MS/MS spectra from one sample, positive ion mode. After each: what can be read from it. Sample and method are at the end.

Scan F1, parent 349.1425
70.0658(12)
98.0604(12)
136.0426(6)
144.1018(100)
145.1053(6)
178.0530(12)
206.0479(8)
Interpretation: Likely formula C14H24N2O6S ([M+H]+, ion C14H25N2O6S+). Retention time: 101 s.
Peak formulas, by exact mass: 70.0658 C4H8N+ | 98.0604 C5H8NO+ | 136.0426 C4H10NO2S+ | 144.1018 C7H14NO2+ | 178.0530 C6H12NO3S+ (C8H13NO3 lost) | 206.0479 C7H12NO4S+ (C7H13NO2 lost)

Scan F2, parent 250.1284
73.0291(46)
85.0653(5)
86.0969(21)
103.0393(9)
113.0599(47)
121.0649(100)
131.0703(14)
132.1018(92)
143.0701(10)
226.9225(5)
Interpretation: The ion is C10H20NO6+. Retention time: 101 s.
Peak formulas, by exact mass: 73.0291 C3H5O2+ (C7H15NO4 lost) | 85.0653 C5H9O+ (C5H11NO5 lost) | 103.0393 C4H7O3+ (C6H13NO3 lost) | 113.0599 C6H9O2+ (C4H11NO4 lost) | 121.0649 C8H9O+ (C2H11NO5 lost) | 131.0703 C6H11O3+ (C4H9NO3 lost) | 143.0701 C7H11O3+ (C3H9NO3 lost)

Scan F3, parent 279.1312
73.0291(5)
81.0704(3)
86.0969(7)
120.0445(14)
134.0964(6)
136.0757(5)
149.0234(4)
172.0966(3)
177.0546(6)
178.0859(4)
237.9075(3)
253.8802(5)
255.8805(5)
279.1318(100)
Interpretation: The ion is C12H20N2NaO4+. Another ion of the same compound would help confirm this. Retention time: 101 s.
Peak formulas, by exact mass: 73.0291 C3H5O2+ | 81.0704 C6H9+ (C6H11N2NaO4 lost) | 86.0969 C5H12N+ (C7H8NNaO4 lost) | 120.0445 C7H6NO+ (C5H14NNaO3 lost) | 134.0964 C9H12N+ (C3H8NNaO4 lost) | 136.0757 C8H10NO+ (C4H10NNaO3 lost) | 149.0234 C8H5O3+ (C4H15N2NaO lost) | 172.0966 C8H14NO3+ (C4H6NNaO lost) | 177.0546 C10H9O3+ (C2H11N2NaO lost) | 178.0859 C10H12NO2+ (C2H8NNaO2 lost) | 279.1318 precursor

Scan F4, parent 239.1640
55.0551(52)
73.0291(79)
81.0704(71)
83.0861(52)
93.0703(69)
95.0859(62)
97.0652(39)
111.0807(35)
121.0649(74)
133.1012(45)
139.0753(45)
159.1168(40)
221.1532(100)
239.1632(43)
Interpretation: The ion is C14H23O3+. Retention time: 101 s.
Peak formulas, by exact mass: 55.0551 C4H7+ (C10H16O3 lost) | 73.0291 C3H5O2+ (C11H18O lost) | 81.0704 C6H9+ (C8H14O3 lost) | 83.0861 C6H11+ (C8H12O3 lost) | 93.0703 C7H9+ (C7H14O3 lost) | 95.0859 C7H11+ (C7H12O3 lost) | 97.0652 C6H9O+ (C8H14O2 lost) | 111.0807 C7H11O+ (C7H12O2 lost) | 121.0649 C8H9O+ (C6H14O2 lost) | 133.1012 C10H13+ (C4H10O3 lost) | 139.0753 C8H11O2+ (C6H12O lost) | 159.1168 C12H15+ (C2H8O3 lost) | 221.1532 C14H21O2+ (H2O lost) | 239.1632 precursor

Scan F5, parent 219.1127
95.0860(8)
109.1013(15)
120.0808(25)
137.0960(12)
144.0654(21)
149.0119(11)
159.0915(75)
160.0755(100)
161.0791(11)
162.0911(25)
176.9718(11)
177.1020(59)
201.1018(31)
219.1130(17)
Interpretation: Likely formula C12H14N2O2 ([M+H]+, ion C12H15N2O2+). Retention time: 103 s.
Chance of each structure for C12H14N2O2 [M+H]+: N-Acetylserotonin, CC(=O)NCCc1c[nH]c2ccc(O)cc12, p=0.21 | CC(=O)N1c2ccccc2C2(O)CCNC12, p=0.05 | N-[2-(2-oxo-1,3-dihydroindol-3-yl)ethyl]acetamide, CC(=O)NCCC1C(=O)Nc2ccccc21, p=0.05 | 3a-acetoxyl-1,2,3,3a,8,8a-hexahydropyrrolo-[2,3-b]indol, CC(=O)OC12CCNC1Nc1ccccc12, p=0.04 | none of these, p=0.65
Peak formulas, by exact mass: 95.0860 C7H11+ (C5H4N2O2 lost) | 109.1013 C8H13+ (C4H2N2O2 lost) | 120.0808 C8H10N+ (C4H5NO2 lost) | 137.0960 C9H13O+ (C3H2N2O lost) | 159.0915 C10H11N2+ (C2H4O2 lost) | 160.0755 C10H10NO+ (C2H5NO lost) | 162.0911 C10H12NO+ (C2H3NO lost) | 177.1020 C10H13N2O+ (C2H2O lost) | 201.1018 C12H13N2O+ (H2O lost) | 219.1130 precursor

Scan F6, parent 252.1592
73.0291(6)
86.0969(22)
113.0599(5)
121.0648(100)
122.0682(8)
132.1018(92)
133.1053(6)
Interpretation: Likely formula C14H21NO3 ([M+H]+, ion C14H22NO3+). Class: Carboxylic acids and derivatives. Retention time: 104 s.
Peak formulas, by exact mass: 73.0291 C3H5O2+ (C11H17NO lost) | 86.0969 C5H12N+ (C9H10O3 lost) | 113.0599 C6H9O2+ (C8H13NO lost) | 121.0648 C8H9O+ (C6H13NO2 lost) | 132.1018 C6H14NO2+ (C8H8O lost)

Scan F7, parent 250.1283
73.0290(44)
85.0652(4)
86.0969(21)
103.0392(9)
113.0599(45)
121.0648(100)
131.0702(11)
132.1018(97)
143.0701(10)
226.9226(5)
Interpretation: The ion is C10H20NO6+. Retention time: 104 s.
Peak formulas, by exact mass: 73.0290 C3H5O2+ (C7H15NO4 lost) | 85.0652 C5H9O+ (C5H11NO5 lost) | 103.0392 C4H7O3+ (C6H13NO3 lost) | 113.0599 C6H9O2+ (C4H11NO4 lost) | 121.0648 C8H9O+ (C2H11NO5 lost) | 131.0702 C6H11O3+ (C4H9NO3 lost) | 143.0701 C7H11O3+ (C3H9NO3 lost)

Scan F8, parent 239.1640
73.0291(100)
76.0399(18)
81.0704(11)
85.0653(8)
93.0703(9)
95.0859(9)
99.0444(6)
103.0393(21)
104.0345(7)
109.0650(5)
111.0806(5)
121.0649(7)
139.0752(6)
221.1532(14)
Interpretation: The ion is C14H23O3+. Retention time: 106 s.
Peak formulas, by exact mass: 73.0291 C3H5O2+ (C11H18O lost) | 81.0704 C6H9+ (C8H14O3 lost) | 85.0653 C5H9O+ (C9H14O2 lost) | 93.0703 C7H9+ (C7H14O3 lost) | 95.0859 C7H11+ (C7H12O3 lost) | 99.0444 C5H7O2+ (C9H16O lost) | 103.0393 C4H7O3+ (C10H16 lost) | 109.0650 C7H9O+ (C7H14O2 lost) | 111.0806 C7H11O+ (C7H12O2 lost) | 121.0649 C8H9O+ (C6H14O2 lost) | 139.0752 C8H11O2+ (C6H12O lost) | 221.1532 C14H21O2+ (H2O lost)

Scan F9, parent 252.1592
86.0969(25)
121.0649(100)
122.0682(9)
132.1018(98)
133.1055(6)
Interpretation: Likely formula C14H21NO3 ([M+H]+, ion C14H22NO3+). Retention time: 108 s.
Peak formulas, by exact mass: 86.0969 C5H12N+ (C9H10O3 lost) | 121.0649 C8H9O+ (C6H13NO2 lost) | 132.1018 C6H14NO2+ (C8H8O lost)

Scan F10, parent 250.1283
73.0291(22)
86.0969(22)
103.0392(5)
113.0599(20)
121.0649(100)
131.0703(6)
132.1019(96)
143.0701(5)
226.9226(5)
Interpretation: The ion is C10H20NO6+. Retention time: 108 s.
Peak formulas, by exact mass: 73.0291 C3H5O2+ (C7H15NO4 lost) | 103.0392 C4H7O3+ (C6H13NO3 lost) | 113.0599 C6H9O2+ (C4H11NO4 lost) | 121.0649 C8H9O+ (C2H11NO5 lost) | 131.0703 C6H11O3+ (C4H9NO3 lost) | 143.0701 C7H11O3+ (C3H9NO3 lost)

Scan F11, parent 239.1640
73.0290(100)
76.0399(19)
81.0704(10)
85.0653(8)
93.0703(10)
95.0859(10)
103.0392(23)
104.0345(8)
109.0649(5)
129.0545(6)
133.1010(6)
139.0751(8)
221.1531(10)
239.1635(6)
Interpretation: The ion is C14H23O3+. Retention time: 110 s.
Peak formulas, by exact mass: 73.0290 C3H5O2+ (C11H18O lost) | 81.0704 C6H9+ (C8H14O3 lost) | 85.0653 C5H9O+ (C9H14O2 lost) | 93.0703 C7H9+ (C7H14O3 lost) | 95.0859 C7H11+ (C7H12O3 lost) | 103.0392 C4H7O3+ (C10H16 lost) | 109.0649 C7H9O+ (C7H14O2 lost) | 129.0545 C6H9O3+ (C8H14 lost) | 133.1010 C10H13+ (C4H10O3 lost) | 139.0751 C8H11O2+ (C6H12O lost) | 221.1531 C14H21O2+ (H2O lost) | 239.1635 precursor

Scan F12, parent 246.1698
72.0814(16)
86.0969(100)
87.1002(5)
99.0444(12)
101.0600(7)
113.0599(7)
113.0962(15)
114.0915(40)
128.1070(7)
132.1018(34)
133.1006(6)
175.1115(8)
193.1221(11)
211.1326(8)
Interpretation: The ion is C12H24NO4+. Class: Carboxylic acids and derivatives. Retention time: 110 s.
Peak formulas, by exact mass: 72.0814 C4H10N+ (C8H14O4 lost) | 86.0969 C5H12N+ (C7H12O4 lost) | 99.0444 C5H7O2+ (C7H17NO2 lost) | 101.0600 C5H9O2+ (C7H15NO2 lost) | 113.0599 C6H9O2+ (C6H15NO2 lost) | 113.0962 C7H13O+ (C5H11NO3 lost) | 114.0915 C6H12NO+ (C6H12O3 lost) | 128.1070 C7H14NO+ (C5H10O3 lost) | 132.1018 C6H14NO2+ (C6H10O2 lost) | 133.1006 C10H13+ (C2H11NO4 lost) | 175.1115 C12H15O+ (H9NO3 lost) | 193.1221 C12H17O2+ (2 H2O + NH3 lost) | 211.1326 C12H19O3+ (H2O + NH3 lost)

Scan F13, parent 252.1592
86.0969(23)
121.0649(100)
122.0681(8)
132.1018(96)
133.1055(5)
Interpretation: Likely formula C14H21NO3 ([M+H]+, ion C14H22NO3+). Class: Carboxylic acids and derivatives. Retention time: 112 s.
Peak formulas, by exact mass: 86.0969 C5H12N+ (C9H10O3 lost) | 121.0649 C8H9O+ (C6H13NO2 lost) | 132.1018 C6H14NO2+ (C8H8O lost)

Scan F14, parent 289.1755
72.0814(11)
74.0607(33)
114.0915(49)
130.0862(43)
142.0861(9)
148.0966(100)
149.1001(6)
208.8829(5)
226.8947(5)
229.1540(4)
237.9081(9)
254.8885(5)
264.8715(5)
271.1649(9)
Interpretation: Likely formula C13H24N2O5 ([M+H]+, ion C13H25N2O5+). Class: Carboxylic acids and derivatives. Retention time: 112 s.
Peak formulas, by exact mass: 72.0814 C4H10N+ | 74.0607 C3H8NO+ | 114.0915 C6H12NO+ (C7H13NO4 lost) | 130.0862 C6H12NO2+ (C7H13NO3 lost) | 142.0861 C7H12NO2+ (C6H13NO3 lost) | 148.0966 C6H14NO3+ (C7H11NO2 lost) | 271.1649 C13H23N2O4+ (H2O lost)

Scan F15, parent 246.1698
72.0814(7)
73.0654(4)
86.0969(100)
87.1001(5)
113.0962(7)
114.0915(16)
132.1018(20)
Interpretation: The ion is C12H24NO4+. Class: Carboxylic acids and derivatives. Retention time: 114 s.
Peak formulas, by exact mass: 72.0814 C4H10N+ (C8H14O4 lost) | 73.0654 C4H9O+ (C8H15NO3 lost) | 86.0969 C5H12N+ (C7H12O4 lost) | 113.0962 C7H13O+ (C5H11NO3 lost) | 114.0915 C6H12NO+ (C6H12O3 lost) | 132.1018 C6H14NO2+ (C6H10O2 lost)

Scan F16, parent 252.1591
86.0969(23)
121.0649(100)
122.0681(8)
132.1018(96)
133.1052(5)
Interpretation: Likely formula C14H21NO3 ([M+H]+, ion C14H22NO3+). Retention time: 116 s.
Peak formulas, by exact mass: 86.0969 C5H12N+ (C9H10O3 lost) | 121.0649 C8H9O+ (C6H13NO2 lost) | 132.1018 C6H14NO2+ (C8H8O lost)

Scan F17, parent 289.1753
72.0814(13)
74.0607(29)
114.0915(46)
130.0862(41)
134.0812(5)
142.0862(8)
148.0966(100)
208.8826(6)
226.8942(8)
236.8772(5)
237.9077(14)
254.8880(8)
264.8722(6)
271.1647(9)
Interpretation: Likely formula C13H24N2O5 ([M+H]+, ion C13H25N2O5+). Retention time: 116 s.
Peak formulas, by exact mass: 72.0814 C4H10N+ | 74.0607 C3H8NO+ | 114.0915 C6H12NO+ (C7H13NO4 lost) | 130.0862 C6H12NO2+ (C7H13NO3 lost) | 134.0812 C5H12NO3+ (C8H13NO2 lost) | 142.0862 C7H12NO2+ (C6H13NO3 lost) | 148.0966 C6H14NO3+ (C7H11NO2 lost) | 271.1647 C13H23N2O4+ (H2O lost)

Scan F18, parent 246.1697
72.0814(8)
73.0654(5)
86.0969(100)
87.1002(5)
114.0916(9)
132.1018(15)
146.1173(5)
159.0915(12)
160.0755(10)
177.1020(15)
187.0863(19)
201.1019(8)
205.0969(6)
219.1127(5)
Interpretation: The ion is C12H24NO4+. Class: Carboxylic acids and derivatives. Retention time: 118 s.
Peak formulas, by exact mass: 72.0814 C4H10N+ (C8H14O4 lost) | 73.0654 C4H9O+ (C8H15NO3 lost) | 86.0969 C5H12N+ (C7H12O4 lost) | 114.0916 C6H12NO+ (C6H12O3 lost) | 132.1018 C6H14NO2+ (C6H10O2 lost) | 146.1173 C7H16NO2+ (C5H8O2 lost)

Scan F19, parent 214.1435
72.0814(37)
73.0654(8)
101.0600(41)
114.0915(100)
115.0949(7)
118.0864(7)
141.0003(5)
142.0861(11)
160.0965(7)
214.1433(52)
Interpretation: The ion is C11H20NO3+. Retention time: 120 s.
Peak formulas, by exact mass: 72.0814 C4H10N+ (C7H10O3 lost) | 73.0654 C4H9O+ (C7H11NO2 lost) | 101.0600 C5H9O2+ (C6H11NO lost) | 114.0915 C6H12NO+ (C5H8O2 lost) | 118.0864 C5H12NO2+ (C6H8O lost) | 142.0861 C7H12NO2+ (C4H8O lost) | 160.0965 C7H14NO3+ (C4H6 lost) | 214.1433 precursor

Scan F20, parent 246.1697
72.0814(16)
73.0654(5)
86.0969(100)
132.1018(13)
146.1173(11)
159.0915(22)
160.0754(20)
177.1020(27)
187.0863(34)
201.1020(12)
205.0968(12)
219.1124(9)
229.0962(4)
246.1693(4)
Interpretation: The ion is C12H24NO4+. Retention time: 122 s.
Peak formulas, by exact mass: 72.0814 C4H10N+ (C8H14O4 lost) | 73.0654 C4H9O+ (C8H15NO3 lost) | 86.0969 C5H12N+ (C7H12O4 lost) | 132.1018 C6H14NO2+ (C6H10O2 lost) | 146.1173 C7H16NO2+ (C5H8O2 lost) | 246.1693 precursor

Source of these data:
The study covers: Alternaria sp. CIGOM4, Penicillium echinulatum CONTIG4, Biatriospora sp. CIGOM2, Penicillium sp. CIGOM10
Mass spectrometer: Q Exactive Plus
Run details: material: fungal solid rice culture extract; extract: methanol-chloroform 1:1, defatted with hexane
Title: SELECTED DEEP SEA SEDIMENT FUNGI CIGOM 20211012
